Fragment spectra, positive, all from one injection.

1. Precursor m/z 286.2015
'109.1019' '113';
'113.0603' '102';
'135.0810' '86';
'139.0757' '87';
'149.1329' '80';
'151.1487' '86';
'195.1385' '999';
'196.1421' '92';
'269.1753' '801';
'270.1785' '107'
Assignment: Ion formula C15H28NO4+; adduct and structure open. It comes off at 135 s.
Peaks:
109.1019 C8H13+ (C7H15NO4 lost)
113.0603 C6H9O2+ (C9H19NO2 lost)
135.0810 C9H11O+ (C6H17NO3 lost)
139.0757 C8H11O2+ (C7H17NO2 lost)
149.1329 C11H17+ (C4H11NO4 lost)
151.1487 C11H19+ (C4H9NO4 lost)
195.1385 C12H19O2+ (C3H9NO2 lost)
269.1753 C15H25O4+ (NH3 lost)

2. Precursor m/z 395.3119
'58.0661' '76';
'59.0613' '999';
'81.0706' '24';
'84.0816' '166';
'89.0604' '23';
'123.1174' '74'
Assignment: Ion formula C19H43N2O6+; adduct and structure open. Another ion of the same compound would help confirm this. It comes off at 257 s.
Peaks:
58.0661 C3H8N+
59.0613 C2H7N2+
84.0816 C5H10N+
123.1174 C9H15+

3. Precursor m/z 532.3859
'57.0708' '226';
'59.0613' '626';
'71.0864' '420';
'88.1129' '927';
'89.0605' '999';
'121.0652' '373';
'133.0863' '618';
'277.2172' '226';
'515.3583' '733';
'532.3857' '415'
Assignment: Ion formula C28H54NO8+; adduct and structure open. It comes off at 180 s.
Peaks:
57.0708 C4H9+
71.0864 C5H11+
121.0652 C8H9O+
277.2172 C18H29O2+
515.3583 C28H51O8+ (NH3 lost)
532.3857 precursor

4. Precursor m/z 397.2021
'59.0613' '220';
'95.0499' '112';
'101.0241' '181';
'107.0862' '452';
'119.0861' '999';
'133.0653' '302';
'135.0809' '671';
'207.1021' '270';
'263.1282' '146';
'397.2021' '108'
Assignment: Tentative composition C24H29O5+. It comes off at 168 s.
Peaks:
95.0499 C6H7O+
101.0241 C4H5O3+
107.0862 C8H11+
119.0861 C9H11+
133.0653 C9H9O+
135.0809 C9H11O+
207.1021 C12H15O3+ (C12H14O2 lost)
263.1282 C15H19O4+ (C9H10O lost)
397.2021 precursor

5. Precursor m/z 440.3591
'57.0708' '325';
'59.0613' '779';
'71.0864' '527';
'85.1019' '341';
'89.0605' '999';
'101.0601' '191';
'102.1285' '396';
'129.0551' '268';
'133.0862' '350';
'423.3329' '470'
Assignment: Ion formula C22H50NO7+; adduct and structure open. It comes off at 182 s.
Peaks:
57.0708 C4H9+
71.0864 C5H11+
85.1019 C6H13+
89.0605 C4H9O2+
101.0601 C5H9O2+
129.0551 C6H9O3+
133.0862 C6H13O3+
423.3329 C22H47O7+ (NH3 lost)

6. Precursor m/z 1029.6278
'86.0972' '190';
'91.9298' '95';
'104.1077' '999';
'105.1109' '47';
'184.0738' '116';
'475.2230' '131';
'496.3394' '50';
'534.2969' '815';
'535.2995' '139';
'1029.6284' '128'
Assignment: Ion formula C48H100KN2O14P2+; adduct and structure open. Another ion of the same compound would help confirm this. It comes off at 229 s.
Peaks:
86.0972 C5H12N+
104.1077 C5H14NO+
1029.6284 precursor

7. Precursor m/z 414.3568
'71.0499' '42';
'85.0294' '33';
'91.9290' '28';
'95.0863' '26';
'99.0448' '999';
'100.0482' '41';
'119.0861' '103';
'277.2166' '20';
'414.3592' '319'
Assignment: Ion formula C24H48NO4+; adduct and structure open. It comes off at 251 s.
Peaks:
71.0499 C4H7O+
99.0448 C5H7O2+
119.0861 C9H11+
414.3592 precursor

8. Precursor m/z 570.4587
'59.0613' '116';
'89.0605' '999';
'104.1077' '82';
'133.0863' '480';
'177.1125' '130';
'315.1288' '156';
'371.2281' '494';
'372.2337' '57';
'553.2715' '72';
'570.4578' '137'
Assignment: Likely formula C29H60O9 ([M+NH4]+, ion C29H64NO9+). It comes off at 252 s.
Structure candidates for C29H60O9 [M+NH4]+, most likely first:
CCCCCCCCCCCC(C)OCCOCCOCCOCCOCCOCCOCCOCCO: 0.26
CCCCCCCCCCCCCOCCOCCOCCOCCOCCOCCOCCOCCO: 0.14
CCCCCCCCCCC(CC)OCCOCCOCCOCCOCCOCCOCCOCCO (in silico): 0.04
CCCCCCC(CCCCCC)OCCOCCOCCOCCOCCOCCOCCOCCO (in silico): 0.03
none of these: 0.53
Peaks:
89.0605 C4H9O2+
133.0863 C6H13O3+
177.1125 C8H17O4+
371.2281 C16H35O9+ (C13H29N lost)
570.4578 precursor

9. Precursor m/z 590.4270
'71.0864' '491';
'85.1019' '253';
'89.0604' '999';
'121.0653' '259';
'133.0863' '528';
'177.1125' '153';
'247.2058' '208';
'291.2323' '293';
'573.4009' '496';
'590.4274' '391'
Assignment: Ion formula C31H60NO9+; adduct and structure open. It comes off at 199 s.
Peaks:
71.0864 C5H11+
85.1019 C6H13+
121.0653 C8H9O+
247.2058 C17H27O+
291.2323 C19H31O2+
573.4009 C31H57O9+ (NH3 lost)
590.4274 precursor

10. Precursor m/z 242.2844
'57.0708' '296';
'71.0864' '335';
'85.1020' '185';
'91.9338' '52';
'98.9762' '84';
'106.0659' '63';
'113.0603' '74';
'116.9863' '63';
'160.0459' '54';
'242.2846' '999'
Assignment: Ion formula C16H36N+; adduct and structure open. Class: Organonitrogen compounds. It comes off at 253 s.
Peaks:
57.0708 C4H9+ (C12H27N lost)
71.0864 C5H11+ (C11H25N lost)
85.1020 C6H13+ (C10H23N lost)
242.2846 precursor

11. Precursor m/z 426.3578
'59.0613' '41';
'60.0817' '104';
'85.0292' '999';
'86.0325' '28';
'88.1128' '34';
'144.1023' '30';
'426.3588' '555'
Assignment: Ion formula C25H48NO4+; adduct and structure open. It comes off at 237 s.
Peaks:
60.0817 C3H10N+
85.0292 C4H5O2+
426.3588 precursor

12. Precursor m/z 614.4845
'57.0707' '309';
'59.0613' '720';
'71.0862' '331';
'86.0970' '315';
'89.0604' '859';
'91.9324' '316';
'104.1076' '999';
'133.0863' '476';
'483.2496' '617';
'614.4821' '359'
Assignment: Ion formula C31H68NO10+; adduct and structure open. It comes off at 222 s.
Peaks:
57.0707 C4H9+
71.0862 C5H11+
89.0604 C4H9O2+
133.0863 C6H13O3+
614.4821 precursor

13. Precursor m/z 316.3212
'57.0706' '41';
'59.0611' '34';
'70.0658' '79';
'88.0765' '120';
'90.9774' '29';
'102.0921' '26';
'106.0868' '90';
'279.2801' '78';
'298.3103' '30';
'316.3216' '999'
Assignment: Ion formula C19H42NO2+; adduct and structure open. It comes off at 200 s.
Peaks:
57.0706 C4H9+
298.3103 C19H40NO+ (H2O lost)
316.3216 precursor

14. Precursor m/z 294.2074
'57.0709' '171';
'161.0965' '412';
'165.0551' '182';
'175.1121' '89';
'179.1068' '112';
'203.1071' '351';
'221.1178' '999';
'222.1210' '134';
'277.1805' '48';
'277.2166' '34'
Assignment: Ion formula C17H28NO3+; adduct and structure open. Class: Benzene and substituted derivatives. It comes off at 156 s.
Peaks:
57.0709 C4H9+
161.0965 C11H13O+ (C6H15NO2 lost)
165.0551 C9H9O3+ (C8H19N lost)
175.1121 C12H15O+ (C5H13NO2 lost)
179.1068 C11H15O2+ (C6H13NO lost)
221.1178 C13H17O3+ (C4H11N lost)
277.1805 C17H25O3+ (NH3 lost)

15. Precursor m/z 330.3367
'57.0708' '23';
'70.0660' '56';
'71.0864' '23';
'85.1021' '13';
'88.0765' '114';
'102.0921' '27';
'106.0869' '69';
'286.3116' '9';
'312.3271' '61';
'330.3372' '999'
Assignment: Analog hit: Lauryldiethanolamine | CCCCCCCCCCCCN(CCO)CCO | [M+H]+ | delta +56.0626 | +C4H8. So [M+H]+ of C20H43NO2. Likely change: C4H8 more (longer chain). Treat the relationship as a lead only. It comes off at 224 s.
Peaks:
57.0708 C4H9+
70.0660 C4H8N+
71.0864 C5H11+
85.1021 C6H13+
88.0765 C4H10NO+
102.0921 C5H12NO+
106.0869 C4H12NO2+
286.3116 C18H40NO+ (C2H4O lost)
312.3271 C20H42NO+ (H2O lost)
330.3372 precursor

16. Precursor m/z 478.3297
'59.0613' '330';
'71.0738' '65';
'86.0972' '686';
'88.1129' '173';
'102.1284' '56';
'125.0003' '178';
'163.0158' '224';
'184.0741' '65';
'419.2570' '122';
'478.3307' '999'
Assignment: [M+H-H2O]+ of LPC 16:0, C24H50NO7P. It comes off at 255 s.
Peaks:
86.0972 C5H12N+
88.1129 C5H14N+
102.1284 C6H16N+
125.0003 C2H6O4P+
163.0158 C5H8O4P+
184.0741 C5H15NO4P+
419.2570 C21H40O6P+ (C3H9N lost)
478.3307 precursor

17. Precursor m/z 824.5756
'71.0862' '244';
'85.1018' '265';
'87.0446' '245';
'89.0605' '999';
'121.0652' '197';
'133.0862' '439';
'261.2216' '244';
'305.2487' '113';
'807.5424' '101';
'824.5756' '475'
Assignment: Likely formula C42H78O14 ([M+NH4]+, ion C42H82NO14+). It comes off at 195 s.
Structure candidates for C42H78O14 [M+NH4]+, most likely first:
CCCCCCCCCCc1ccc(OCCOCCOCCOCCOCCOCCOCCOCCOCCOCCOCCOCCOCCO)cc1 (in silico): 0.13
none of these: 0.87
Peaks:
71.0862 C5H11+
85.1018 C6H13+
87.0446 C4H7O2+
89.0605 C4H9O2+
121.0652 C8H9O+
133.0862 C6H13O3+
261.2216 C18H29O+
305.2487 C20H33O2+
824.5756 precursor

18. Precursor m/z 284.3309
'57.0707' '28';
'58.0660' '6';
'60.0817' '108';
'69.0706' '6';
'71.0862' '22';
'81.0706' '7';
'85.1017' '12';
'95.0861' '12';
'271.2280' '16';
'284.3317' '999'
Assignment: Likely formula C19H42N ([M]+, ion C19H42N+). Class: Organonitrogen compounds. It comes off at 227 s.
Structure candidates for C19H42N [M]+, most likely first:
cetrimonium, CCCCCCCCCCCCCCCC[N+](C)(C)C: 0.17
none of these: 0.83
Peaks:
57.0707 C4H9+
58.0660 C3H8N+
60.0817 C3H10N+
69.0706 C5H9+
71.0862 C5H11+
85.1017 C6H13+ (C13H29N lost)
284.3317 precursor

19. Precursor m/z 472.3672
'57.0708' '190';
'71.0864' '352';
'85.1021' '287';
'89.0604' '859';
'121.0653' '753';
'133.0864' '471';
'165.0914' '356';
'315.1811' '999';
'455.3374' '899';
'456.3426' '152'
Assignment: Likely formula C26H46O6 ([M+NH4]+, ion C26H50NO6+). It comes off at 230 s.
Structure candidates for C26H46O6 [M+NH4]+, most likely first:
CCCCCCCC(C)(C)c1ccc(OCCOCCOCCOCCOCCO)cc1 (in silico): 0.07
CCCCCCCCCCc1ccc(OCCOCCOCCOCCOCCO)cc1 (in silico): 0.06
none of these: 0.87
Peaks:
57.0708 C4H9+
71.0864 C5H11+
85.1021 C6H13+
121.0653 C8H9O+
165.0914 C10H13O2+
315.1811 C16H27O6+ (C10H23N lost)
455.3374 C26H47O6+ (NH3 lost)

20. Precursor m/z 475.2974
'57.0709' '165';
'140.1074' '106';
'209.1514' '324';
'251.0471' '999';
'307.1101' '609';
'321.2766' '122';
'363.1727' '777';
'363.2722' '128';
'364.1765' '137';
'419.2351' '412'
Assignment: Likely formula C28H43O4P ([M+H]+, ion C28H44O4P+). It comes off at 208 s.
Structure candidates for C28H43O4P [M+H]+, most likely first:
bis(2,4-ditert-butylphenyl) hydrogen phosphate, CC(C)(C)c1ccc(OP(=O)(O)Oc2ccc(C(C)(C)C)cc2C(C)(C)C)c(C(C)(C)C)c1: 0.49
bis(3,5-ditert-butylphenyl) hydrogen phosphate, CC(C)(C)c1cc(OP(=O)(O)Oc2cc(C(C)(C)C)cc(C(C)(C)C)c2)cc(C(C)(C)C)c1: 0.04
CC(C)(C)CC(C)(C)c1ccc(OP(=O)(O)Oc2ccc(C(C)(C)CC(C)(C)C)cc2)cc1: 0.04
bis(2,6-ditert-butylphenyl) hydrogen phosphate, CC(C)(C)c1cccc(C(C)(C)C)c1OP(=O)(O)Oc1c(C(C)(C)C)cccc1C(C)(C)C: 0.03
none of these: 0.40
Peaks:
57.0709 C4H9+
251.0471 C12H12O4P+
307.1101 C16H20O4P+ (C12H24 lost)
363.1727 C20H28O4P+ (C8H16 lost)
363.2722 C26H35O+ (C2H9O3P lost)
419.2351 C24H36O4P+ (C4H8 lost)

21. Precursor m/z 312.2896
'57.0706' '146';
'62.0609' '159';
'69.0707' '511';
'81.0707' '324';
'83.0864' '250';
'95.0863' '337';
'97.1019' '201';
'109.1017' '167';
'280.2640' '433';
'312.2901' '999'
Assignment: Ion formula C19H38NO2+; adduct and structure open. It comes off at 256 s.
Peaks:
57.0706 C4H9+
62.0609 C2H8NO+
69.0707 C5H9+
81.0707 C6H9+
83.0864 C6H11+
95.0863 C7H11+
97.1019 C7H13+
109.1017 C8H13+
280.2640 C18H34NO+ (CH4O lost)
312.2901 precursor

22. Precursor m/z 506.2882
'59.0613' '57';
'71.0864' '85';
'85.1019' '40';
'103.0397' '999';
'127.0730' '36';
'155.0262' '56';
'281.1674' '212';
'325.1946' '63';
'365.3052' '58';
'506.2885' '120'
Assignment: Likely formula C25H41ClO7 ([M+NH4]+, ion C25H45ClNO7+). It comes off at 251 s.
Structure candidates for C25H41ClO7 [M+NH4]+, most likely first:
CCCCCCCCCc1ccc(OCCOCCOCCOCCOCC(=O)O)c(Cl)c1 (in silico): 0.13
none of these: 0.87
Peaks:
71.0864 C5H11+
103.0397 C4H7O3+
155.0262 C8H8ClO+
281.1674 C17H26ClO+
325.1946 C19H30ClO2+ (C6H15NO5 lost)
365.3052 C23H41O3+ (C2H4ClNO4 lost)
506.2885 precursor

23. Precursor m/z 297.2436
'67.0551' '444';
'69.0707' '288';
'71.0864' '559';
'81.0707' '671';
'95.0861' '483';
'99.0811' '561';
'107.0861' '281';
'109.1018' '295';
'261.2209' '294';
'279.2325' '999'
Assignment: Ion formula C18H33O3+; adduct and structure open. It comes off at 159 s.
Peaks:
67.0551 C5H7+
69.0707 C5H9+
71.0864 C5H11+
81.0707 C6H9+
95.0861 C7H11+
99.0811 C6H11O+ (C12H22O2 lost)
107.0861 C8H11+ (C10H22O3 lost)
109.1018 C8H13+ (C10H20O3 lost)
261.2209 C18H29O+ (2 H2O lost)
279.2325 C18H31O2+ (H2O lost)

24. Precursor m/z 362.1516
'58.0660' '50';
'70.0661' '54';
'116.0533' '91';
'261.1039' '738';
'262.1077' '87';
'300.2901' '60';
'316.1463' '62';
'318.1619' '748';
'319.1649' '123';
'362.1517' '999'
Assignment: C18H20FN3O4, [M+H]+: Levofloxacin or an isomer (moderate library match). CC1COc2c(N3CCN(C)CC3)c(F)cc3c(=O)c(C(=O)O)cn1c23. It comes off at 144 s.
Peaks:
58.0660 C3H8N+
70.0661 C4H8N+
316.1463 C17H19FN3O2+ (CH2O2 lost)
318.1619 C17H21FN3O2+ (CO2 lost)
362.1517 precursor

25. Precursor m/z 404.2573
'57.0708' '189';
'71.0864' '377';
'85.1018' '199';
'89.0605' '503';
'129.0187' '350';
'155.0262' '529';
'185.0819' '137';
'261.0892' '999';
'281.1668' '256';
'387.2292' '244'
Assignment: Likely formula C21H35ClO4 ([M+NH4]+, ion C21H39ClNO4+). It comes off at 231 s.
Structure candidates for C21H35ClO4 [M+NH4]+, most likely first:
2-[2-[2-(2-chloro-4-nonylphenoxy)ethoxy]ethoxy]ethanol, CCCCCCCCCc1ccc(OCCOCCOCCO)c(Cl)c1: 0.08
CCCCCCC(C)(C)c1ccc(OCCOCCOCCO)c(Cl)c1 (in silico): 0.08
none of these: 0.84
Peaks:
57.0708 C4H9+
71.0864 C5H11+
85.1018 C6H13+
129.0187 C5H5O4+
155.0262 C8H8ClO+
185.0819 C9H13O4+
261.0892 C12H18ClO4+ (C9H21N lost)
387.2292 C21H36ClO4+ (NH3 lost)

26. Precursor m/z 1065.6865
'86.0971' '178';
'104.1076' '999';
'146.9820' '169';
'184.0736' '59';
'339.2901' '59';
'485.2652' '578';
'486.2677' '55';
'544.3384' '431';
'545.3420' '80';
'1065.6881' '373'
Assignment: Ion formula C52H104N2NaO14P2+; adduct and structure open. It comes off at 242 s.
Peaks:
86.0971 C5H12N+
104.1076 C5H14NO+
1065.6881 precursor

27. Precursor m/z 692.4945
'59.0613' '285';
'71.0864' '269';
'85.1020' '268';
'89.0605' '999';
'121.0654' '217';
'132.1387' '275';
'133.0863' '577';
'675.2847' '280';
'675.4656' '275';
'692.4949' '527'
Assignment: Ion formula C36H70NO11+; adduct and structure open. Class: Phenol ethers. It comes off at 212 s.
Peaks:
71.0864 C5H11+
85.1020 C6H13+
89.0605 C4H9O2+
121.0654 C8H9O+
133.0863 C6H13O3+
692.4949 precursor

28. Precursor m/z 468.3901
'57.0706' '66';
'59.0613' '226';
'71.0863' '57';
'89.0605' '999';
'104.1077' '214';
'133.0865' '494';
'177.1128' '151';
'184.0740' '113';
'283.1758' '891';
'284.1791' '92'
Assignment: Ion formula C24H54NO7+; adduct and structure open. Class: Organooxygen compounds. It comes off at 225 s.
Peaks:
57.0706 C4H9+
71.0863 C5H11+
283.1758 C12H27O7+ (C12H27N lost)

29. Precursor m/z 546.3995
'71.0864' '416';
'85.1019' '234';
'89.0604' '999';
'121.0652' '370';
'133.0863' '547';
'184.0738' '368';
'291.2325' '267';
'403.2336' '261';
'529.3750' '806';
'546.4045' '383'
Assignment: Precursor ion composition C29H56NO8+; no structure assigned. It comes off at 201 s.
Peaks:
71.0864 C5H11+
85.1019 C6H13+
121.0652 C8H9O+
291.2325 C19H31O2+
403.2336 C20H35O8+ (C9H21N lost)
529.3750 C29H53O8+ (NH3 lost)
546.4045 precursor

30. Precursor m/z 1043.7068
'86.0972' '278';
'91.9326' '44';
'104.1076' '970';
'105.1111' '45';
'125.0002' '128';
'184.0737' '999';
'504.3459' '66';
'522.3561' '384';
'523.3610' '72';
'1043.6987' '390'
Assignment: Ion formula C52H105N2O14P2+; adduct and structure open. It comes off at 241 s.
Peaks:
86.0972 C5H12N+
104.1076 C5H14NO+
184.0737 C5H15NO4P+
1043.6987 precursor

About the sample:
Organism: Homo sapiens
MS platform: Q-Exactive
Preparation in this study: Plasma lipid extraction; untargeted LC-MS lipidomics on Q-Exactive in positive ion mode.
Material: plasma
Clinical group: normal control
Method: positive mode LC-MS, Q-Exactive
Dataset: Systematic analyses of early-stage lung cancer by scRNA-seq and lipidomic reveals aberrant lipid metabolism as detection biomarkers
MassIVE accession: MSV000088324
